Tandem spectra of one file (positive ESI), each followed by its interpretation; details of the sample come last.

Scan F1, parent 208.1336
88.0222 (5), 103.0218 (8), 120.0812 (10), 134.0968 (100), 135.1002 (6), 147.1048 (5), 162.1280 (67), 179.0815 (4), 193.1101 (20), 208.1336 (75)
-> Ion formula C12H18NO2+; adduct and structure open. RT 6.8 min.
Peak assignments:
  m/z 120.0812 C8H10N+ (C4H8O2 lost)
  m/z 134.0968 C9H12N+ (C3H6O2 lost)
  m/z 162.1280 C11H16N+ (CH2O2 lost)
  m/z 193.1101 C11H15NO2+•
  m/z 208.1336 C12H18NO2+ precursor

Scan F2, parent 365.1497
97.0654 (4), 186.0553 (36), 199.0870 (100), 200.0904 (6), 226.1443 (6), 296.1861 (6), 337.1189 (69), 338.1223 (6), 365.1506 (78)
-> Likely formula C21H20N2O4 ([M+H]+, ion C21H21N2O4+). RT 6.8 min.
Peak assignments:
  m/z 97.0654 C6H9O+
  m/z 186.0553 C11H8NO2+ (C10H13NO2 lost)
  m/z 199.0870 C12H11N2O+ (C9H10O3 lost)
  m/z 337.1189 C19H17N2O4+ (C2H4 lost)
  m/z 365.1506 C21H21N2O4+ precursor

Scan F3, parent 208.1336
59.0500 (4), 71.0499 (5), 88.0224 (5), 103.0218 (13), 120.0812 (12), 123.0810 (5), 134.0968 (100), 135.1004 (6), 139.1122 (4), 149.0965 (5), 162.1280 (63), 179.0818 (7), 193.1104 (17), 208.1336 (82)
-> Ion formula C12H18NO2+; adduct and structure open. RT 6.8 min.
Peak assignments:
  m/z 59.0500 C3H7O+ (C9H11NO lost)
  m/z 71.0499 C4H7O+ (C8H11NO lost)
  m/z 120.0812 C8H10N+ (C4H8O2 lost)
  m/z 123.0810 C8H11O+ (C4H7NO lost)
  m/z 134.0968 C9H12N+ (C3H6O2 lost)
  m/z 139.1122 C9H15O+ (C3H3NO lost)
  m/z 149.0965 C10H13O+ (C2H5NO lost)
  m/z 162.1280 C11H16N+ (CH2O2 lost)
  m/z 193.1104 C11H15NO2+•
  m/z 208.1336 C12H18NO2+ precursor

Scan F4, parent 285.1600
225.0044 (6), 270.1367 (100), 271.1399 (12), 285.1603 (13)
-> Best formula C17H20N2O2 as [M+H]+; not identified further. RT 6.8 min.
Peak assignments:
  m/z 270.1367 C16H18N2O2+•
  m/z 285.1603 C17H21N2O2+ precursor

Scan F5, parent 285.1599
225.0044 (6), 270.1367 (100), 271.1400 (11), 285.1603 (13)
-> Best formula C17H20N2O2 as [M+H]+; not identified further. RT 6.9 min.
Peak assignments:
  m/z 270.1367 C16H18N2O2+•
  m/z 285.1603 C17H21N2O2+ precursor

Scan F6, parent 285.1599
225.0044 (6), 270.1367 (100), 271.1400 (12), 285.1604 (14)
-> Formula C17H20N2O2 ([M+H]+), rings plus double bonds: 9. No structure assigned. RT 6.9 min.
Peak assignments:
  m/z 270.1367 C16H18N2O2+•
  m/z 285.1604 C17H21N2O2+ precursor

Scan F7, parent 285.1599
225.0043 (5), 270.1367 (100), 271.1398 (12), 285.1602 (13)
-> Formula C17H20N2O2 ([M+H]+), rings plus double bonds: 9. No structure assigned. RT 6.9 min.
Peak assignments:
  m/z 270.1367 C16H18N2O2+•
  m/z 285.1602 C17H21N2O2+ precursor

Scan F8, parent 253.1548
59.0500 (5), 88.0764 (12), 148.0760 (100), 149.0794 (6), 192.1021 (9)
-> Likely formula C13H20N2O3 ([M+H]+, ion C13H21N2O3+). RT 6.9 min.
Possible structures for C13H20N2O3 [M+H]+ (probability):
  4-(dimethylamino)-N,N-bis(2-hydroxyethyl)benzamide, CN(C)c1ccc(C(=O)N(CCO)CCO)cc1 18%
  4-(ethylamino)-N,N-bis(2-hydroxyethyl)benzamide, CCNc1ccc(C(=O)N(CCO)CCO)cc1 3%
  not listed 79%
Peak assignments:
  m/z 59.0500 C3H7O+ (C10H14N2O2 lost)
  m/z 88.0764 C4H10NO+ (C9H11NO2 lost)
  m/z 148.0760 C9H10NO+ (C4H11NO2 lost)
  m/z 192.1021 C11H14NO2+ (C2H7NO lost)

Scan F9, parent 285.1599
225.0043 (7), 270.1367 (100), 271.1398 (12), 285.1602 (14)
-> Formula only (level 4): C17H20N2O2, [M+H]+. RT 6.9 min.
Peak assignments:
  m/z 270.1367 C16H18N2O2+•
  m/z 285.1602 C17H21N2O2+ precursor

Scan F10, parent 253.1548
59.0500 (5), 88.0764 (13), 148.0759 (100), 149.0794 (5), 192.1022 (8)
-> Likely formula C13H20N2O3 ([M+H]+, ion C13H21N2O3+). RT 6.9 min.
Possible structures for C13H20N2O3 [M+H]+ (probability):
  4-(dimethylamino)-N,N-bis(2-hydroxyethyl)benzamide, CN(C)c1ccc(C(=O)N(CCO)CCO)cc1 18%
  4-(ethylamino)-N,N-bis(2-hydroxyethyl)benzamide, CCNc1ccc(C(=O)N(CCO)CCO)cc1 3%
  not listed 79%
Peak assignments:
  m/z 59.0500 C3H7O+ (C10H14N2O2 lost)
  m/z 88.0764 C4H10NO+ (C9H11NO2 lost)
  m/z 148.0759 C9H10NO+ (C4H11NO2 lost)
  m/z 192.1022 C11H14NO2+ (C2H7NO lost)

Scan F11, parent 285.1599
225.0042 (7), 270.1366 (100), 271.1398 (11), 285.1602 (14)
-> Ion C17H21N2O2+; neutral C17H20N2O2, RDBE 9; structure open. RT 6.9 min.
Peak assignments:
  m/z 270.1366 C16H18N2O2+•
  m/z 285.1602 C17H21N2O2+ precursor

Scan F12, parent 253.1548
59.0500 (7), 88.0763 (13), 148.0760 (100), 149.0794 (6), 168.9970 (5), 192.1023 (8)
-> Likely formula C13H20N2O3 ([M+H]+, ion C13H21N2O3+). RT 6.9 min.
Possible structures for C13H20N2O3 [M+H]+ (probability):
  4-(dimethylamino)-N,N-bis(2-hydroxyethyl)benzamide, CN(C)c1ccc(C(=O)N(CCO)CCO)cc1 18%
  4-(ethylamino)-N,N-bis(2-hydroxyethyl)benzamide, CCNc1ccc(C(=O)N(CCO)CCO)cc1 3%
  not listed 79%
Peak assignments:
  m/z 59.0500 C3H7O+ (C10H14N2O2 lost)
  m/z 88.0763 C4H10NO+ (C9H11NO2 lost)
  m/z 148.0760 C9H10NO+ (C4H11NO2 lost)
  m/z 192.1023 C11H14NO2+ (C2H7NO lost)

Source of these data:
Source given for the study: environmental samples
Method: hydroxyl derivatization
Study: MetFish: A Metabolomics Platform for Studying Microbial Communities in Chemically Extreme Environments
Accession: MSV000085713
